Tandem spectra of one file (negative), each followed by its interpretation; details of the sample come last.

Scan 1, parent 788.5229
281.248 (I=100.00) [C18H33O2-]
283.266 (I=69.48)
78.957 (I=39.92)
152.995 (I=35.96) [C3H6O5P-]
327.233 (I=26.15)
419.257 (I=16.92) [C28H35O3-]
140.011 (I=10.43) [C2H7NO4P-]
168.042 (I=7.91) [C4H11NO4P-]
701.511 (I=7.19)
59.012 (I=6.87)
196.037 (I=6.84) [C5H11NO5P-]
437.267 (I=6.67)
714.561 (I=6.37)
303.232 (I=5.75) [C20H31O2-]
96.968 (I=3.75)
417.241 (I=3.53)
229.196 (I=3.31)
279.233 (I=3.14)
305.248 (I=3.08)
478.293 (I=2.52)
ID: Fragments are those of a phosphatidylethanolamine. Mass fits PE 18:1_22:6, C45H76NO8P, as [M-H]-. Chain lengths come from the fragments; sn-positions and double-bond positions are open. Elutes at 192 s. CE 32.5.

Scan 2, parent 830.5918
279.233 (I=100.00) [C18H31O2-]
269.249 (I=41.06) [C17H33O2-]
59.012 (I=11.54)
756.557 (I=6.19)
281.249 (I=6.17) [C18H33O2-]
168.042 (I=4.49) [C4H11NO4P-]
267.233 (I=3.45)
78.958 (I=3.07)
494.323 (I=2.39)
224.068 (I=2.15)
ID: Head-group and chain ions give phosphatidylcholine: PC 17:0_18:2, C43H82NO8P, [M+CH3COO]-. Elutes at 193 s. CE 32.5.

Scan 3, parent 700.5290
281.248 (I=100.00) [C18H33O2-]
255.233 (I=16.71) [C16H31O2-]
436.283 (I=4.76) [C21H43NO6P-]
78.957 (I=4.09)
140.011 (I=3.38)
196.037 (I=2.66)
700.529 (I=2.54) [C39H75NO7P- precursor]
418.273 (I=2.52)
ID: C39H75NO7P-; most likely C39H76NO7P as [M-H]-. No structure assigned. Likely class: Glycerophospholipids. (p = 0.99). Elutes at 200 s. CE 32.5.

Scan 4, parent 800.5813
279.233 (I=100.00) [C18H31O2-]
59.012 (I=10.44)
78.957 (I=5.35)
726.548 (I=5.25)
464.316 (I=4.93)
446.304 (I=3.01)
224.069 (I=2.67)
168.042 (I=2.38)
ID: C44H83NO9P-; most likely C42H80NO7P as [M+CH3COO]-. No structure assigned. Likely class: Glycerophospholipids. (p = 1.00). Elutes at 195 s. CE 32.5.

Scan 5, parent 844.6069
279.233 (I=100.00) [C18H31O2-]
281.248 (I=74.51) [C18H33O2-]
283.264 (I=37.26) [C18H35O2-]
59.012 (I=18.10)
307.264 (I=11.00) [C20H35O2-]
770.570 (I=9.81) [C43H81NO8P-]
168.042 (I=7.14) [C4H11NO4P-]
255.233 (I=5.70) [C16H31O2-]
78.957 (I=5.35)
224.069 (I=4.86) [C7H15NO5P-]
508.341 (I=2.58)
ID: [M+CH3COO]- of PC 36:2, C44H84NO8P (rule-based lipid annotation). Only the total of carbons and double bonds is known. Elutes at 196 s. CE 32.5.

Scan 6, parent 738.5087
279.233 (I=100.00) [C18H31O2-]
281.248 (I=26.42) [C18H33O2-]
303.233 (I=18.75) [C20H31O2-]
277.217 (I=17.85) [C18H29O2-]
255.233 (I=14.75) [C16H31O2-]
140.011 (I=9.71) [C2H7NO4P-]
78.958 (I=6.26)
331.265 (I=5.78)
196.037 (I=4.20) [C5H11NO5P-]
227.201 (I=2.82)
305.248 (I=2.65)
59.012 (I=2.25)
ID: PE 18:2_18:2, C41H74NO8P, [M-H]-; phosphatidylethanolamine by its class-specific fragments. Chain lengths come from the fragments; sn-positions and double-bond positions are open. Elutes at 191 s. CE 32.5.

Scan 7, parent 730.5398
281.249 (I=100.00) [C18H33O2-]
269.249 (I=32.59) [C17H33O2-]
295.263 (I=9.10) [C19H35O2-]
255.233 (I=8.29) [C16H31O2-]
78.957 (I=6.06)
140.010 (I=4.29) [C2H7NO4P-]
269.276 (I=2.37)
196.038 (I=2.25)
ID: Head-group and chain ions give phosphatidylethanolamine: PE 17:0_18:1, C40H78NO8P, [M-H]-. Elutes at 199 s. CE 32.5.

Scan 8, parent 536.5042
280.265 (I=100.00) [C18H34NO-]
237.222 (I=54.35) [C16H29O-]
536.503 (I=32.81) [C34H66NO3- precursor]
254.249 (I=22.99) [C16H32NO-]
263.238 (I=12.78) [C18H31O-]
296.259 (I=12.28) [C18H34NO2-]
255.232 (I=12.17) [C16H31O2-]
488.484 (I=11.15)
506.496 (I=10.88)
59.012 (I=8.26)
266.249 (I=6.20)
61.987 (I=5.51)
504.479 (I=5.25)
253.254 (I=3.97)
280.233 (I=3.82)
476.390 (I=3.67)
268.266 (I=2.49)
69.033 (I=2.45)
365.370 (I=2.33)
ID: [M-H]- of Cer 34:1;O2, C34H67NO3; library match, given at the level the spectrum supports. Only the total of carbons and double bonds is known. Class: ceramide. Elutes at 199 s. CE 32.5.

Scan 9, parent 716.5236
281.248 (I=100.00) [C18H33O2-]
255.233 (I=37.30) [C16H31O2-]
140.010 (I=4.75) [C2H7NO4P-]
78.957 (I=3.24)
196.037 (I=2.88)
452.279 (I=2.06)
ID: PE 16:0_18:1, C39H76NO8P, [M-H]-; phosphatidylethanolamine by its class-specific fragments. Chain lengths come from the fragments; sn-positions and double-bond positions are open. Elutes at 196 s. CE 32.5.

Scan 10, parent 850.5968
303.233 (I=100.00) [C20H31O2-]
329.250 (I=40.41)
59.012 (I=28.96)
327.234 (I=19.59)
490.329 (I=17.55) [C25H49NO6P-]
78.958 (I=13.77)
283.242 (I=10.49) [C21H31-]
776.554 (I=10.41)
677.214 (I=10.23)
89.023 (I=9.31)
635.568 (I=9.20)
260.280 (I=9.08)
407.831 (I=8.67)
182.072 (I=8.44)
222.153 (I=8.22)
116.927 (I=8.09)
ID: [M+CH3COO]- of PC O-38:6, C46H82NO7P. (p = 0.92). Elutes at 195 s. CE 32.5.

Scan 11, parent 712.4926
277.217 (I=100.00) [C18H29O2-]
255.233 (I=43.75) [C16H31O2-]
279.232 (I=43.07) [C18H31O2-]
253.217 (I=13.72) [C16H29O2-]
140.011 (I=8.81) [C2H7NO4P-]
314.266 (I=5.42)
593.529 (I=4.46)
413.043 (I=4.34)
189.987 (I=4.17)
644.472 (I=4.15)
78.957 (I=4.09)
73.009 (I=3.95)
61.065 (I=3.08)
ID: Lipid: PE 16:0_18:3 (C39H72NO8P, [M-H]-). Chain lengths come from the fragments; sn-positions and double-bond positions are open. Elutes at 191 s. CE 32.5.

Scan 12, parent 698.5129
279.233 (I=100.00) [C18H31O2-]
436.283 (I=4.78) [C21H43NO6P-]
78.957 (I=4.15)
140.011 (I=3.23)
281.249 (I=2.97)
255.233 (I=2.94)
418.274 (I=2.09)
239.238 (I=2.08)
196.037 (I=2.03)
698.515 (I=2.03) [C39H73NO7P- precursor]
ID: C39H73NO7P-; most likely C39H74NO7P as [M-H]-. No structure assigned. Likely class: Glycerophospholipids. (p = 1.00). Elutes at 196 s. CE 32.5.

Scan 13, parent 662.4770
227.201 (I=100.00) [C14H27O2-]
255.233 (I=56.45) [C16H31O2-]
140.011 (I=19.68) [C2H7NO4P-]
78.957 (I=9.11)
419.242 (I=4.38)
632.904 (I=4.36)
112.917 (I=3.91)
54.014 (I=3.26)
ID: phosphatidylethanolamine; PE 14:0_16:0; C35H70NO8P; [M-H]-. Branching and the place of the chain on the backbone are not determined. Elutes at 191 s. CE 32.5.

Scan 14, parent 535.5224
297.291 (I=100.00) [C18H37N2O-]
535.520 (I=60.11) [C34H67N2O2- precursor]
59.012 (I=18.03)
254.249 (I=16.66) [C16H32NO-]
475.386 (I=8.47)
297.326 (I=3.99)
384.918 (I=2.25)
242.870 (I=2.15)
405.064 (I=2.11)
221.084 (I=2.11)
366.752 (I=2.01)
ID: C34H67N2O2-; most likely C34H68N2O2 as [M-H]-. No structure assigned. (p = 0.98). Elutes at 202 s. CE 32.5.
Chance of each structure for C34H68N2O2 [M-H]-: N-[2-(hexadecanoylamino)ethyl]hexadecanamide, CCCCCCCCCCCCCCCC(=O)NCCNC(=O)CCCCCCCCCCCCCCC: 0.45 | 2-hexyl-N-[2-(2-hexyldecanoylamino)ethyl]decanamide, CCCCCCCCC(CCCCCC)C(=O)NCCNC(=O)C(CCCCCC)CCCCCCCC: 0.04 | none of these: 0.51

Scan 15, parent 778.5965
255.233 (I=100.00) [C16H31O2-]
59.012 (I=14.70)
704.560 (I=9.25) [C39H79NO7P-]
466.328 (I=4.70) [C23H49NO6P-]
256.236 (I=2.96)
78.957 (I=2.51)
ID: C42H85NO9P-; most likely C40H82NO7P as [M+CH3COO]-. No structure assigned. Likely class: Glycerophospholipids. (p = 0.93). Elutes at 198 s. CE 32.5.

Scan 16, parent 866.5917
339.326 (I=100.00) [C22H43O2-]
303.233 (I=96.09)
329.247 (I=83.59) [C22H33O2-]
255.233 (I=81.15) [C16H31O2-]
78.957 (I=68.16)
281.250 (I=59.23)
283.265 (I=56.74)
152.995 (I=54.74) [C3H6O5P-]
792.543 (I=34.06)
168.042 (I=31.76) [C4H11NO4P-]
747.052 (I=29.76)
202.865 (I=28.47)
697.322 (I=26.22)
ID: C48H85NO10P-; most likely C48H86NO10P as [M-H]-. No structure assigned. Likely class: Glycerophospholipids. (p = 0.94). Elutes at 196 s. CE 32.5.

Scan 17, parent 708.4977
303.233 (I=100.00)
422.267 (I=14.17) [C20H41NO6P-]
78.958 (I=11.69)
140.010 (I=7.70) [C2H7NO4P-]
259.243 (I=7.21) [C19H31-]
404.264 (I=5.84)
225.222 (I=4.85) [C15H29O-]
59.012 (I=4.56)
466.353 (I=3.48)
196.038 (I=3.40)
701.132 (I=3.05)
77.087 (I=2.99)
205.196 (I=2.72)
457.070 (I=2.68)
150.807 (I=2.60)
167.976 (I=2.48)
ID: C40H71NO7P-; most likely C40H72NO7P as [M-H]-. No structure assigned. Likely class: Glycerophospholipids. (p = 0.97). Elutes at 192 s. CE 32.5.

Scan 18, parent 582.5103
280.264 (I=100.00) [C18H34NO-]
536.504 (I=69.14) [C34H66NO3-]
237.222 (I=62.11) [C16H29O-]
122.019 (I=33.76)
167.948 (I=30.35)
68.087 (I=24.46)
ID: The ion is C35H68NO5-. Likely class: Sphingolipids. (p = 1.00). Elutes at 199 s. CE 32.5.

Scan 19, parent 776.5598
329.249 (I=100.00)
331.264 (I=22.03)
78.957 (I=14.65)
303.233 (I=13.43) [C20H31O2-]
464.315 (I=11.80)
140.010 (I=8.91) [C2H7NO4P-]
196.037 (I=8.15) [C5H11NO5P-]
285.258 (I=7.40) [C21H33-]
446.304 (I=5.84) [C23H45NO5P-]
776.562 (I=4.97) [C45H79NO7P- precursor]
59.012 (I=4.81)
267.269 (I=3.53)
327.233 (I=2.49)
462.301 (I=2.44)
231.211 (I=2.02)
ID: C45H79NO7P-; most likely C45H80NO7P as [M-H]-. No structure assigned. Likely class: Glycerophospholipids. (p = 0.98). Elutes at 202 s. CE 32.5.

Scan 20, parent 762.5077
255.233 (I=100.00) [C16H31O2-]
327.233 (I=60.60)
283.242 (I=33.54) [C21H31-]
78.957 (I=29.25)
168.042 (I=23.07) [C4H11NO4P-]
688.547 (I=16.43)
140.011 (I=13.75) [C2H7NO4P-]
196.037 (I=9.44) [C5H11NO5P-]
59.012 (I=9.43)
452.277 (I=6.62) [C21H43NO7P-]
229.196 (I=6.38) [C17H25-]
303.234 (I=5.18)
255.260 (I=3.86)
61.987 (I=3.80)
434.268 (I=2.89)
152.995 (I=2.82)
279.231 (I=2.81)
169.045 (I=2.76)
687.544 (I=2.40)
519.162 (I=2.14)
161.132 (I=2.10)
ID: Level 3: PE 16:0_22:6 | C43H74NO8P | [M-H]-. Elutes at 192 s. CE 32.5.

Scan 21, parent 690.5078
255.233 (I=100.00) [C16H31O2-]
140.011 (I=3.87)
196.037 (I=2.13)
ID: [M-H]- of PE 16:0_16:0, C37H74NO8P (rule-based lipid annotation). The spectrum gives chain length, not branching or attachment site. Elutes at 197 s. CE 32.5.

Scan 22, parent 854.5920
303.233 (I=100.00) [C20H31O2-]
269.248 (I=54.44) [C17H33O2-]
494.324 (I=7.32) [C24H49NO7P-]
259.242 (I=6.85) [C19H31-]
168.042 (I=6.34) [C4H11NO4P-]
78.958 (I=5.75)
780.554 (I=5.48) [C44H79NO8P-]
224.069 (I=4.57) [C7H15NO5P-]
90.107 (I=2.90)
305.247 (I=2.82)
510.150 (I=2.81)
697.794 (I=2.77)
520.247 (I=2.71)
764.476 (I=2.63)
457.546 (I=2.57)
81.944 (I=2.54)
548.118 (I=2.38)
ID: [M+CH3COO]- of PC 17:0_20:4, C45H82NO8P (rule-based lipid annotation). Elutes at 194 s. CE 32.5.

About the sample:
Organism: Homo sapiens
Mass spectrometer: Thermo Q Exactive Orbitrap
Study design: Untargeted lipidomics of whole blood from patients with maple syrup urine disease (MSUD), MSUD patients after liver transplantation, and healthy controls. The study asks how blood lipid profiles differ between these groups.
Preparation in this study: 10 uL whole blood extracted with 90 uL cold methanol, vortexed, centrifuged. Reversed-phase C18 (Kinetex), Q Exactive Orbitrap, positive and negative modes, full MS 125-1500 m/z, top 10 data-dependent MS2.
Material: whole blood
Clinical group: healthy control
Extract: methanol
Method: reversed-phase C18, negative mode
Title: Untargeted lipidomics characterization of blood samples from patients with maple syrup urine disease (MSUD) in comparison to healthy controls
Accession: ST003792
